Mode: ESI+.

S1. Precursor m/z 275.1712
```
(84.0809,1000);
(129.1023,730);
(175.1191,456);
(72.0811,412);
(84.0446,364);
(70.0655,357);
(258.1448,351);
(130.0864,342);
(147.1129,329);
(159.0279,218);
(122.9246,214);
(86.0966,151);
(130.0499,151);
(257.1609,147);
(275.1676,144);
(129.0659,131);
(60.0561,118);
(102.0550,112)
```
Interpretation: Level 4: C11H22N4O4 | [M+H]+. Retention 0.3 min.
Peaks: 70.0655 C4H8N+; 72.0811 C4H10N+; 84.0446 C4H6NO+; 84.0809 C5H10N+; 86.0966 C5H12N+; 102.0550 C4H8NO2+; 129.0659 C5H9N2O2+; 130.0499 C5H8NO3+; 130.0864 C6H12NO2+; 147.1129 C6H15N2O2+; 159.0279 C4H5N3O4+•; 175.1191 C6H15N4O2+; 257.1609 C11H21N4O3+ (H2O lost); 258.1448 C11H20N3O4+ (NH3 lost)

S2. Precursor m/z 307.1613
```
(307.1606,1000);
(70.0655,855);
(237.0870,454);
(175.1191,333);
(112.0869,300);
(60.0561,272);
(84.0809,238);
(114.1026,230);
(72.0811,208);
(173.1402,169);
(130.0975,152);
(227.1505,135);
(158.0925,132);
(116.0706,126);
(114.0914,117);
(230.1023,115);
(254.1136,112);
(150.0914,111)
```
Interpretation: Likely formula C11H22N4O6 ([M+H]+, ion C11H23N4O6+). Retention 0.3 min.
Peaks: 70.0655 C4H8N+; 72.0811 C4H10N+; 84.0809 C5H10N+; 112.0869 C5H10N3+; 114.0914 C6H12NO+; 114.1026 C5H12N3+; 116.0706 C5H10NO2+; 130.0975 C5H12N3O+; 150.0914 C9H12NO+; 158.0925 C6H12N3O2+; 173.1402 C7H17N4O+; 175.1191 C6H15N4O2+; 227.1505 C10H19N4O2+ (CH4O4 lost); 230.1023 C10H16NO5+ (CH7N3O lost); 254.1136 C11H16N3O4+ (2 H2O + NH3 lost); 307.1606 precursor

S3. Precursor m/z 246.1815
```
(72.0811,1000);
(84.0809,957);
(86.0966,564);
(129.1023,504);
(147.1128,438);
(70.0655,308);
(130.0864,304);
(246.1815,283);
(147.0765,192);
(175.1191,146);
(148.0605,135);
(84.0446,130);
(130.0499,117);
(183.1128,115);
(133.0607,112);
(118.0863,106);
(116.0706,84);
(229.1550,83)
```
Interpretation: Likely formula C11H23N3O3 ([M+H]+, ion C11H24N3O3+). Likely class: Carboxylic acids and derivatives. Retention 0.3 min.
Structure candidates for C11H23N3O3 [M+H]+, most likely first: Valyllysine, CC(C)C(N)C(=O)NC(CCCCN)C(=O)O, p=0.39; Lysylvaline, CC(C)C(NC(=O)C(N)CCCCN)C(=O)O, p=0.05; not listed, p=0.56
Peaks: 70.0655 C4H8N+; 72.0811 C4H10N+; 84.0446 C4H6NO+; 84.0809 C5H10N+; 86.0966 C5H12N+; 116.0706 C5H10NO2+; 118.0863 C5H12NO2+; 130.0499 C5H8NO3+; 130.0864 C6H12NO2+; 133.0607 C4H9N2O3+; 147.0765 C5H11N2O3+ (C6H13N lost); 147.1128 C6H15N2O2+ (C5H9NO lost); 183.1128 C9H15N2O2+ (C2H9NO lost); 229.1550 C11H21N2O3+ (NH3 lost); 246.1815 precursor

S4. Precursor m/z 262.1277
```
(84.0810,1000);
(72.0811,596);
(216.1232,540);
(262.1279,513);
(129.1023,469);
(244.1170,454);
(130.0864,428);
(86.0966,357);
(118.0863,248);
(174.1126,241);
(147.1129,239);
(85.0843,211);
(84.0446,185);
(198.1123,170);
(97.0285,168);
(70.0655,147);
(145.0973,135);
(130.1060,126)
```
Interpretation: Composition C11H20NO6+; not identified further. Likely class: Carboxylic acids and derivatives. Retention 0.3 min.
Peaks: 70.0655 C4H8N+; 72.0811 C4H10N+; 84.0446 C4H6NO+; 84.0810 C5H10N+; 86.0966 C5H12N+; 97.0285 C5H5O2+; 118.0863 C5H12NO2+; 130.0864 C6H12NO2+; 174.1126 C8H16NO3+ (C3H4O3 lost); 198.1123 C10H16NO3+ (CH2O2 + H2O lost); 216.1232 C10H18NO4+ (CH2O2 lost); 244.1170 C11H18NO5+ (H2O lost); 262.1279 precursor

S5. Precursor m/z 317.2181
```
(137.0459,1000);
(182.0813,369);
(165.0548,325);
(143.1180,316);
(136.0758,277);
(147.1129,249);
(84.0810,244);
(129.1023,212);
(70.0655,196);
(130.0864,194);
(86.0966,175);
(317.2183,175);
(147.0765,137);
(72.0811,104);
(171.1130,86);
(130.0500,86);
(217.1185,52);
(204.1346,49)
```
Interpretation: Likely formula C14H28N4O4 ([M+H]+, ion C14H29N4O4+). Likely class: Polypeptides. Retention 0.4 min.
Structure candidates for C14H28N4O4 [M+H]+, most likely first: glycylisoleucyllysine, CCC(C)C(NC(=O)CN)C(=O)NC(CCCCN)C(=O)O, p=0.06; leucylglycyllysine, CC(C)CC(N)C(=O)NCC(=O)NC(CCCCN)C(=O)O, p=0.03; isoleucylglycyllysine, CCC(C)C(N)C(=O)NCC(=O)NC(CCCCN)C(=O)O, p=0.03; not listed, p=0.88
Peaks: 70.0655 C4H8N+; 72.0811 C4H10N+; 84.0810 C5H10N+; 86.0966 C5H12N+; 130.0500 C5H8NO3+; 130.0864 C6H12NO2+; 136.0758 C8H10NO+; 137.0459 C5H5N4O+; 143.1180 C7H15N2O+; 147.0765 C5H11N2O3+; 147.1129 C6H15N2O2+; 165.0548 C9H9O3+; 171.1130 C8H15N2O2+; 204.1346 C8H18N3O3+; 217.1185 C9H17N2O4+; 317.2183 precursor

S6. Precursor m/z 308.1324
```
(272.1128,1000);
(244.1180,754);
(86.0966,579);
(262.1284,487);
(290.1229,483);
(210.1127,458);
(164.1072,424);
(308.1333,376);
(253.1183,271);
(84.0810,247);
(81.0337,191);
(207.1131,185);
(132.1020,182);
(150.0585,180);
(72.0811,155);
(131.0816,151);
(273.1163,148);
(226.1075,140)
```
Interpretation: Likely formula C12H21NO8 ([M+H]+, ion C12H22NO8+). Likely class: Carboxylic acids and derivatives. Retention 0.4 min.
Structure candidates for C12H21NO8 [M+H]+, most likely first: CC(C)CC(NC(=O)C1OC(O)C(O)C(O)C1O)C(=O)O (in silico), p=0.14; CCC(C)C(NC(=O)C1OC(O)C(O)C(O)C1O)C(=O)O (in silico), p=0.03; not listed, p=0.83
Peaks: 72.0811 C4H10N+; 81.0337 C5H5O+; 84.0810 C5H10N+; 86.0966 C5H12N+; 132.1020 C6H14NO2+; 164.1072 C10H14NO+; 210.1127 C11H16NO3+ (CH6O5 lost); 226.1075 C11H16NO4+ (CH6O4 lost); 244.1180 C11H18NO5+ (CH2O2 + H2O lost); 262.1284 C11H20NO6+ (CH2O2 lost); 272.1128 C12H18NO6+ (2 H2O lost); 290.1229 C12H20NO7+ (H2O lost); 308.1333 precursor

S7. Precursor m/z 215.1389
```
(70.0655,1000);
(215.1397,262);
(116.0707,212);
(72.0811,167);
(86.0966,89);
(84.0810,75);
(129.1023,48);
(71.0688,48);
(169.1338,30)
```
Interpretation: Putatively H-Pro-Val-OH (C10H18N2O3, [M+H]+): CC(C)C(NC(=O)C1CCCN1)C(=O)O. Retention 0.4 min.
Peaks: 70.0655 C4H8N+ pyrrolinium (proline/pyrrolidine immonium); 72.0811 C4H10N+ valine immonium; 84.0810 C5H10N+; 86.0966 C5H12N+; 116.0707 C5H10NO2+ (*NC(C(=O)O)C(C)C); 169.1338 C9H17N2O+ (CH2O2 lost); 215.1397 precursor

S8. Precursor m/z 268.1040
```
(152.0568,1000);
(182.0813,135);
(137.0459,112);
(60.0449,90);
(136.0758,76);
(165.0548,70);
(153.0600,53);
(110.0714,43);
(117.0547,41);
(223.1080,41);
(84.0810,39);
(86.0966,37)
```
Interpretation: Likely formula C10H13N5O4 ([M+H]+, ion C10H14N5O4+). Likely class: Purine nucleosides. Retention 0.4 min.
Structure candidates for C10H13N5O4 [M+H]+, most likely first: 2'-Deoxyguanosine, N=c1nc(O)c2ncn(C3CC(O)C(CO)O3)c2[nH]1, p=0.21; Nc1nc2nn(C3CC(O)C(CO)O3)cc2c(=O)[nH]1, p=0.06; O=c1[nH]c(NC2CC(O)C(CO)O2)nc2nc[nH]c12, p=0.05; not listed, p=0.68
Peaks: 60.0449 C2H6NO+; 110.0714 C5H8N3+; 117.0547 C5H9O3+; 136.0758 C8H10NO+; 137.0459 C5H5N4O+; 152.0568 C5H6N5O+

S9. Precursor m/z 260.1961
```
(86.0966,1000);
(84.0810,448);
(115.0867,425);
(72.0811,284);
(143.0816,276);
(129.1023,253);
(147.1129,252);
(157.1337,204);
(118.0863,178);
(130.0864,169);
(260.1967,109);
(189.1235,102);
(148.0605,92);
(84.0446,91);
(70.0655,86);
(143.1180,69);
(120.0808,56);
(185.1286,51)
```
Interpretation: [M+H]+ of C12H25N3O3. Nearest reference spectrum Lysyl-Isoleucine, CCC(C)C(NC(=O)C(N)CCCCN)C(=O)O; the fit is partial, so an isomer is as likely. The spectrum does not separate it from isoleucyl-lysine (CCC(C)C(N)C(=O)NC(CCCCN)C(=O)O). Retention 0.5 min.
Peaks: 70.0655 C4H8N+; 72.0811 C4H10N+; 84.0446 C4H6NO+; 84.0810 C5H10N+; 86.0966 C5H12N+; 118.0863 C5H12NO2+; 130.0864 C6H12NO2+; 143.1180 C7H15N2O+; 147.1129 C6H15N2O2+; 260.1967 precursor

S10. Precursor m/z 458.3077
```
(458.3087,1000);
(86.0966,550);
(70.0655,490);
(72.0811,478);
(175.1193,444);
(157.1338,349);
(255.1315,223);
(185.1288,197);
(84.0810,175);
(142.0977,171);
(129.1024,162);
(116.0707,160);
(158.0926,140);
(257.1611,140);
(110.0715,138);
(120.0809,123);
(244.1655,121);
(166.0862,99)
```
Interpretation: Likely formula C20H39N7O5 ([M+H]+, ion C20H40N7O5+). Likely class: Polypeptides. Retention 0.6 min.
Peaks: 70.0655 C4H8N+; 72.0811 C4H10N+; 84.0810 C5H10N+; 86.0966 C5H12N+; 110.0715 C5H8N3+; 116.0707 C5H10NO2+; 142.0977 C6H12N3O+; 157.1338 C8H17N2O+; 158.0926 C6H12N3O2+; 166.0862 C9H12NO2+; 175.1193 C6H15N4O2+; 185.1288 C9H17N2O2+; 244.1655 C11H22N3O3+; 255.1315 C10H17N5O3+•; 257.1611 C11H21N4O3+; 458.3087 precursor

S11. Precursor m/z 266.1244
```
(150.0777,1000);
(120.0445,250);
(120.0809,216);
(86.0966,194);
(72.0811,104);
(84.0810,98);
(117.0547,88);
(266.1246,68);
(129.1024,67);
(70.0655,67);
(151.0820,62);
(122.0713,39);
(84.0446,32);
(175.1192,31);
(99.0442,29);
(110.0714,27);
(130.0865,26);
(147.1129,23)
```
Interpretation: Likely formula C11H15N5O3 ([M+H]+, ion C11H16N5O3+). Likely class: Purine nucleosides. Retention 0.6 min.
Peaks: 70.0655 C4H8N+; 72.0811 C4H10N+; 84.0810 C5H10N+; 86.0966 C5H12N+; 117.0547 C5H9O3+; 120.0445 C7H6NO+; 150.0777 C6H8N5+; 266.1246 precursor

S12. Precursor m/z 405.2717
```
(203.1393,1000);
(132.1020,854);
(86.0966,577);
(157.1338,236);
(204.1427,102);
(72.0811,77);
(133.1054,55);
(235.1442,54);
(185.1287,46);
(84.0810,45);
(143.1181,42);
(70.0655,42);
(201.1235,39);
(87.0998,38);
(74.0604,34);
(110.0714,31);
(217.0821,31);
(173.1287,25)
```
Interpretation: Composition C18H37N4O6+; not identified further. Retention 0.7 min.
Peaks: 70.0655 C4H8N+; 72.0811 C4H10N+; 84.0810 C5H10N+; 86.0966 C5H12N+; 132.1020 C6H14NO2+; 143.1181 C7H15N2O+; 157.1338 C8H17N2O+; 185.1287 C9H17N2O2+; 203.1393 C9H19N2O3+

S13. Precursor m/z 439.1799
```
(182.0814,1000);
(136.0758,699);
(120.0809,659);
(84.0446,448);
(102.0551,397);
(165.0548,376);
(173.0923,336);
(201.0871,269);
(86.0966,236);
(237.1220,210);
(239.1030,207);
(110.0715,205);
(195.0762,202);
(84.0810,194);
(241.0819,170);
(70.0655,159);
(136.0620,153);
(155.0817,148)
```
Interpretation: Likely formula C19H26N4O8 ([M+H]+, ion C19H27N4O8+). Retention 0.7 min.
Peaks: 70.0655 C4H8N+; 84.0446 C4H6NO+; 84.0810 C5H10N+; 86.0966 C5H12N+; 102.0551 C4H8NO2+; 110.0715 C5H8N3+; 136.0758 C8H10NO+; 155.0817 C7H11N2O2+; 165.0548 C9H9O3+; 173.0923 C7H13N2O3+; 182.0814 C9H12NO3+; 195.0762 C9H11N2O3+; 201.0871 C8H13N2O4+; 239.1030 C11H15N2O4+; 241.0819 C10H13N2O5+

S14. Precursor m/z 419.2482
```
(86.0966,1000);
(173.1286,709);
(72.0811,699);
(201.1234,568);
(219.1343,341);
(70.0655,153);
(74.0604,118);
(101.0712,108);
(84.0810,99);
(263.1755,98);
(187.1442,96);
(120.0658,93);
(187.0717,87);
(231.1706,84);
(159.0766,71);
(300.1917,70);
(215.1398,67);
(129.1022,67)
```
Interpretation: Likely formula C18H34N4O7 ([M+H]+, ion C18H35N4O7+). Retention 0.7 min.
Peaks: 70.0655 C4H8N+; 72.0811 C4H10N+; 74.0604 C3H8NO+; 84.0810 C5H10N+; 86.0966 C5H12N+; 101.0712 C4H9N2O+; 159.0766 C6H11N2O3+; 173.1286 C8H17N2O2+; 187.0717 C7H11N2O4+; 187.1442 C9H19N2O2+; 201.1234 C9H17N2O3+; 215.1398 C10H19N2O3+; 219.1343 C9H19N2O4+; 231.1706 C11H23N2O3+; 263.1755 C15H23N2O2+; 300.1917 C14H26N3O4+

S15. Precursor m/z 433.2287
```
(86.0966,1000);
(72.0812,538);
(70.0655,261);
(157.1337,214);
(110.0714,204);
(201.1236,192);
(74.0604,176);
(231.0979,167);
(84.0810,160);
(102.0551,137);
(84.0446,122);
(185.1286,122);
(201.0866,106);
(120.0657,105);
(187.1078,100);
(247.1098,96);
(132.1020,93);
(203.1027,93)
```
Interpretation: Likely formula C18H32N4O8 ([M+H]+, ion C18H33N4O8+). Retention 0.9 min.
Peaks: 70.0655 C4H8N+; 72.0812 C4H10N+; 74.0604 C3H8NO+; 84.0446 C4H6NO+; 84.0810 C5H10N+; 86.0966 C5H12N+; 102.0551 C4H8NO2+; 110.0714 C5H8N3+; 132.1020 C6H14NO2+; 157.1337 C8H17N2O+; 185.1286 C9H17N2O2+; 187.1078 C8H15N2O3+; 201.0866 C8H13N2O4+; 201.1236 C9H17N2O3+; 203.1027 C8H15N2O4+; 231.0979 C9H15N2O5+

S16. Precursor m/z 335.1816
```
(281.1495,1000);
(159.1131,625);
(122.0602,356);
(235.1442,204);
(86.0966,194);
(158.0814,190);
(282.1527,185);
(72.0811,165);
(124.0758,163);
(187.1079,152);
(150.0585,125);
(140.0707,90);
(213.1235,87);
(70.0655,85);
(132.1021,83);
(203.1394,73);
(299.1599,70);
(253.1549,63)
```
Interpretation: Likely formula C14H26N2O7 ([M+H]+, ion C14H27N2O7+). Retention 0.9 min.
Peaks: 70.0655 C4H8N+; 72.0811 C4H10N+; 86.0966 C5H12N+; 122.0602 C7H8NO+; 124.0758 C7H10NO+; 132.1021 C6H14NO2+; 140.0707 C7H10NO2+; 158.0814 C7H12NO3+; 159.1131 C7H15N2O2+; 187.1079 C8H15N2O3+; 203.1394 C9H19N2O3+; 213.1235 C10H17N2O3+; 235.1442 C13H19N2O2+; 253.1549 C13H21N2O3+ (CH6O4 lost); 281.1495 C14H21N2O4+ (3 H2O lost); 299.1599 C14H23N2O5+ (2 H2O lost)

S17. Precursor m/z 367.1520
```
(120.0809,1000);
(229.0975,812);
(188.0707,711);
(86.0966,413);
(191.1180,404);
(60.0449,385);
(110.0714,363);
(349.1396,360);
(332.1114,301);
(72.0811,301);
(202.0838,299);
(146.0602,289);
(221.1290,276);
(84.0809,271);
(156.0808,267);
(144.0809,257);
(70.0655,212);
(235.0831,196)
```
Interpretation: Likely formula C17H22N2O7 ([M+H]+, ion C17H23N2O7+). Retention 1.0 min.
Structure candidates for C17H22N2O7 [M+H]+, most likely first: 1-beta-D-Glucopyranosyl-L-tryptophan, NC(Cc1cn(C2OC(CO)C(O)C(O)C2O)c2ccccc12)C(=O)O, p=0.09; Tryptophan 2-C-mannoside, NC(Cc1c(C2OC(CO)C(O)C(O)C2O)[nH]c2ccccc12)C(=O)O, p=0.06; not listed, p=0.85
Peaks: 60.0449 C2H6NO+; 70.0655 C4H8N+; 72.0811 C4H10N+; 84.0809 C5H10N+; 86.0966 C5H12N+; 144.0809 C10H10N+; 146.0602 C9H8NO+; 156.0808 C11H10N+; 188.0707 C11H10NO2+; 191.1180 C11H15N2O+; 221.1290 C12H17N2O2+; 229.0975 C13H13N2O2+; 235.0831 C12H13NO4+•; 332.1114 C17H18NO6+ (H2O + NH3 lost); 349.1396 C17H21N2O6+ (H2O lost)

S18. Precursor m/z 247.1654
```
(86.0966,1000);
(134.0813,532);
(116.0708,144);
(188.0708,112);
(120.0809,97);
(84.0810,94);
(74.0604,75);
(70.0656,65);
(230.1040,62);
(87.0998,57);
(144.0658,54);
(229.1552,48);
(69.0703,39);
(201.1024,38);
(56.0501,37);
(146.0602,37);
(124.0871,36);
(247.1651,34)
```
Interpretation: Likely formula C11H22N2O4 ([M+H]+, ion C11H23N2O4+). Likely class: Carboxylic acids and derivatives. Retention 1.0 min.
Peaks: 70.0656 C4H8N+; 74.0604 C3H8NO+; 84.0810 C5H10N+; 86.0966 C5H12N+; 116.0708 C5H10NO2+; 134.0813 C5H12NO3+; 144.0658 C6H10NO3+; 229.1552 C11H21N2O3+ (H2O lost); 247.1651 precursor

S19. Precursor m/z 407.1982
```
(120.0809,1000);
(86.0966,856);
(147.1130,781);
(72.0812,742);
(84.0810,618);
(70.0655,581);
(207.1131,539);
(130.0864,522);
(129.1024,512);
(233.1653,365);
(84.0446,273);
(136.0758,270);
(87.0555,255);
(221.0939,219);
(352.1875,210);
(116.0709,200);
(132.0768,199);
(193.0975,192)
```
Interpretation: Formula only (level 4): ion C21H28FN2O5+; adduct uncertain. Retention 1.1 min.
Peaks: 70.0655 C4H8N+; 72.0812 C4H10N+; 84.0446 C4H6NO+; 84.0810 C5H10N+; 86.0966 C5H12N+; 87.0555 C3H7N2O+; 116.0709 C5H10NO2+; 130.0864 C6H12NO2+; 136.0758 C8H10NO+; 147.1130 C6H15N2O2+; 221.0939 C8H14FN2O4+

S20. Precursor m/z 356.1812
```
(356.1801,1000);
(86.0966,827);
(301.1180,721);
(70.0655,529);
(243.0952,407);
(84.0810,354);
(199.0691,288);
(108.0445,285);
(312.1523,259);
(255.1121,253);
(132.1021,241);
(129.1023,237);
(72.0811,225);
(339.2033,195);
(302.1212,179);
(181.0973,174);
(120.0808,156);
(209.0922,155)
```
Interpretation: Likely formula C14H27N3O6 ([M+Na]+, ion C14H27N3NaO6+). Retention 1.2 min.
Peaks: 70.0655 C4H8N+; 72.0811 C4H10N+; 84.0810 C5H10N+; 86.0966 C5H12N+; 108.0445 C6H6NO+; 132.1021 C6H14NO2+; 181.0973 C9H13N2O2+; 199.0691 C6H12N2NaO4+; 243.0952 C8H16N2NaO5+; 312.1523 C12H23N3NaO5+ (C2H4O lost); 356.1801 precursor

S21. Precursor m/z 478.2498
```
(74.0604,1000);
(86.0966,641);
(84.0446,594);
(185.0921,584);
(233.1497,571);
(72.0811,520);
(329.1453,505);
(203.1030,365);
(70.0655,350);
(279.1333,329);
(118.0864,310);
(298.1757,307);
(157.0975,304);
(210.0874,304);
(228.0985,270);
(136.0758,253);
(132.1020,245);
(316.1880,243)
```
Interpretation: Likely formula C19H35N5O9 ([M+H]+, ion C19H36N5O9+). Likely class: Carboxylic acids and derivatives. Retention 1.2 min.
Peaks: 70.0655 C4H8N+; 72.0811 C4H10N+; 74.0604 C3H8NO+; 84.0446 C4H6NO+; 86.0966 C5H12N+; 118.0864 C5H12NO2+; 132.1020 C6H14NO2+; 136.0758 C8H10NO+; 157.0975 C7H13N2O2+; 185.0921 C8H13N2O3+; 203.1030 C8H15N2O4+; 210.0874 C9H12N3O3+; 228.0985 C9H14N3O4+; 233.1497 C10H21N2O4+; 298.1757 C14H24N3O4+; 316.1880 C14H26N3O5+; 329.1453 C13H21N4O6+

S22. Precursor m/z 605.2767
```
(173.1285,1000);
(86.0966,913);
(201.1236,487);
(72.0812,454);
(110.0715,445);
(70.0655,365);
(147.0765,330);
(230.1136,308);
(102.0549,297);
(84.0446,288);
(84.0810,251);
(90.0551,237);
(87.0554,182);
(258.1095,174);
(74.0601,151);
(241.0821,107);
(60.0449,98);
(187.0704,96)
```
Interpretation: Likely formula C24H40N6O12 ([M+H]+, ion C24H41N6O12+). Likely class: Polypeptides. Retention 1.2 min.
Peaks: 60.0449 C2H6NO+; 70.0655 C4H8N+; 72.0812 C4H10N+; 74.0601 C3H8NO+; 84.0446 C4H6NO+; 84.0810 C5H10N+; 86.0966 C5H12N+; 87.0554 C3H7N2O+; 90.0551 C3H8NO2+; 102.0549 C4H8NO2+; 110.0715 C5H8N3+; 147.0765 C5H11N2O3+; 173.1285 C8H17N2O2+; 201.1236 C9H17N2O3+; 230.1136 C9H16N3O4+; 258.1095 C10H16N3O5+

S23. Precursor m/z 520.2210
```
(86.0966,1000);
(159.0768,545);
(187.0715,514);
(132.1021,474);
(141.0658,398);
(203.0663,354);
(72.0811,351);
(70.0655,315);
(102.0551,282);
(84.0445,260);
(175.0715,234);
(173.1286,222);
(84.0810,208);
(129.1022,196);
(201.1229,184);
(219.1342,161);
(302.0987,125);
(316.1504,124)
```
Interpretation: Likely formula C20H33N5O11 ([M+H]+, ion C20H34N5O11+). Retention 1.3 min.
Peaks: 70.0655 C4H8N+; 72.0811 C4H10N+; 84.0445 C4H6NO+; 84.0810 C5H10N+; 86.0966 C5H12N+; 102.0551 C4H8NO2+; 132.1021 C6H14NO2+; 141.0658 C6H9N2O2+; 159.0768 C6H11N2O3+; 173.1286 C8H17N2O2+; 175.0715 C6H11N2O4+; 187.0715 C7H11N2O4+; 201.1229 C9H17N2O3+; 203.0663 C7H11N2O5+; 219.1342 C9H19N2O4+; 302.0987 C11H16N3O7+; 316.1504 C13H22N3O6+

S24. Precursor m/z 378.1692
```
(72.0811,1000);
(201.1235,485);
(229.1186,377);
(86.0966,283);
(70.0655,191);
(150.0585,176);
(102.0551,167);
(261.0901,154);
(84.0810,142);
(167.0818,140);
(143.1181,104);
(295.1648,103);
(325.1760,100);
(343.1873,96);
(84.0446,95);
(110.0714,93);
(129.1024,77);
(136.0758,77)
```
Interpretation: Likely formula C15H27N3O6S ([M+H]+, ion C15H28N3O6S+). Likely class: Polypeptides. Retention 1.4 min.
Structure candidates for C15H27N3O6S [M+H]+, most likely first: Val-Glu-Met, CSCCC(NC(=O)C(CCC(=O)O)NC(=O)C(N)C(C)C)C(=O)O, p=0.50; not listed, p=0.50
Peaks: 70.0655 C4H8N+; 72.0811 C4H10N+; 84.0446 C4H6NO+; 84.0810 C5H10N+; 86.0966 C5H12N+; 102.0551 C4H8NO2+; 110.0714 C5H8N3+; 136.0758 C8H10NO+; 143.1181 C7H15N2O+; 150.0585 C5H12NO2S+; 167.0818 C8H11N2O2+; 201.1235 C9H17N2O3+; 229.1186 C10H17N2O4+; 261.0901 C10H17N2O4S+; 295.1648 C15H23N2O4+ (H5NO2S lost)

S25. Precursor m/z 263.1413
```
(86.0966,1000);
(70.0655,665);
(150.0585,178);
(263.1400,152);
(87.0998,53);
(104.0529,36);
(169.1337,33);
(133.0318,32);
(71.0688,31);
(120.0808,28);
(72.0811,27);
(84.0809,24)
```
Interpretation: Composition C11H23N2O3S+; not identified further. Likely class: Carboxylic acids and derivatives. Retention 1.4 min.
Peaks: 70.0655 C4H8N+; 86.0966 C5H12N+; 150.0585 C5H12NO2S+; 263.1400 precursor

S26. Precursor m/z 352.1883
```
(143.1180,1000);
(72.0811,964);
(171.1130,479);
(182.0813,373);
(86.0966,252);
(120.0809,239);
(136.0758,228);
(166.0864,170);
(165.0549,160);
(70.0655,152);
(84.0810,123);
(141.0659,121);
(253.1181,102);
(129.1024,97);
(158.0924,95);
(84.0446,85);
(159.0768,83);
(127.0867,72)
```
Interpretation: Likely formula C17H25N3O5 ([M+H]+, ion C17H26N3O5+). Likely class: Polypeptides. Retention 1.4 min.
Structure candidates for C17H25N3O5 [M+H]+, most likely first: Ala-Val-Tyr, CC(N)C(=O)NC(C(=O)NC(Cc1ccc(O)cc1)C(=O)O)C(C)C, p=0.51; Val-Ala-Tyr, CC(NC(=O)C(N)C(C)C)C(=O)NC(Cc1ccc(O)cc1)C(=O)O, p=0.10; Gly-Leu-Tyr, CC(C)CC(NC(=O)CN)C(=O)NC(Cc1ccc(O)cc1)C(=O)O, p=0.08; not listed, p=0.31
Peaks: 70.0655 C4H8N+; 72.0811 C4H10N+; 84.0446 C4H6NO+; 84.0810 C5H10N+; 86.0966 C5H12N+; 127.0867 C6H11N2O+; 136.0758 C8H10NO+; 141.0659 C6H9N2O2+; 143.1180 C7H15N2O+; 158.0924 C6H12N3O2+; 159.0768 C6H11N2O3+; 165.0549 C9H9O3+; 166.0864 C9H12NO2+; 171.1130 C8H15N2O2+; 182.0813 C9H12NO3+; 253.1181 C12H17N2O4+ (C5H9NO lost)

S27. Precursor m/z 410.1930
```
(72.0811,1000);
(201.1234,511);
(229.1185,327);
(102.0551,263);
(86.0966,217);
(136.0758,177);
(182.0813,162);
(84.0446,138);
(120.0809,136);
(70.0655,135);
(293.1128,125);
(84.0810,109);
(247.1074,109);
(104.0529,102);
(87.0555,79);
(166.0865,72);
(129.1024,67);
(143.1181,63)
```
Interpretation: Composition C19H28N3O7+; not identified further. Retention 1.5 min.
Peaks: 70.0655 C4H8N+; 72.0811 C4H10N+; 84.0446 C4H6NO+; 84.0810 C5H10N+; 86.0966 C5H12N+; 87.0555 C3H7N2O+; 102.0551 C4H8NO2+; 136.0758 C8H10NO+; 143.1181 C7H15N2O+; 166.0865 C9H12NO2+; 182.0813 C9H12NO3+; 201.1234 C9H17N2O3+; 229.1185 C10H17N2O4+; 247.1074 C13H15N2O3+; 293.1128 C14H17N2O5+

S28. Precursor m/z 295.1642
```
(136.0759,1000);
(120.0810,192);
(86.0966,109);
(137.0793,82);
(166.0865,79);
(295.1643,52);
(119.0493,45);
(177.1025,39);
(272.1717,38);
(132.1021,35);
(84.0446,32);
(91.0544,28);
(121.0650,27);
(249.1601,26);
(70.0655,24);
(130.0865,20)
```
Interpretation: Neutral formula C15H22N2O4 ([M+H]+); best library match H-Tyr-Leu-OH, SMILES C(N)(Cc1ccc(O)cc1)C(=O)NC(CC(C)C)C(=O)O. Regioisomers cannot be ruled out by MS2. Retention 1.5 min.
Peaks: 70.0655 C4H8N+; 84.0446 C4H6NO+; 86.0966 C5H12N+; 91.0544 C7H7+; 119.0493 C8H7O+; 121.0650 C8H9O+; 130.0865 C6H12NO2+; 132.1021 C6H14NO2+; 136.0759 C8H10NO+; 166.0865 C9H12NO2+; 177.1025 C10H13N2O+; 249.1601 C14H21N2O2+ (CH2O2 lost); 295.1643 precursor

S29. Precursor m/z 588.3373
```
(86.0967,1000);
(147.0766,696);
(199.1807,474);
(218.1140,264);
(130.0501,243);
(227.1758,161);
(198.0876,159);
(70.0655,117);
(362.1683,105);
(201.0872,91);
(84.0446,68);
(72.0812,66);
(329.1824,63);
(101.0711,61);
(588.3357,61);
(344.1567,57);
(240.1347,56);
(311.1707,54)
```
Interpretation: Likely formula C25H45N7O9 ([M+H]+, ion C25H46N7O9+). Likely class: Polypeptides. Retention 1.6 min.
Peaks: 70.0655 C4H8N+; 72.0812 C4H10N+; 84.0446 C4H6NO+; 86.0967 C5H12N+; 101.0711 C4H9N2O+; 130.0501 C5H8NO3+; 147.0766 C5H11N2O3+; 198.0876 C8H12N3O3+; 199.1807 C11H23N2O+; 201.0872 C8H13N2O4+; 227.1758 C12H23N2O2+; 240.1347 C11H18N3O3+; 344.1567 C13H22N5O6+; 362.1683 C13H24N5O7+; 588.3357 precursor

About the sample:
Organism: Mus musculus
Acquired on: QExactive
Material: feces
Time: 2 weeks
Strain: DBA/2J
Data set: Mouse Paroxetine administration
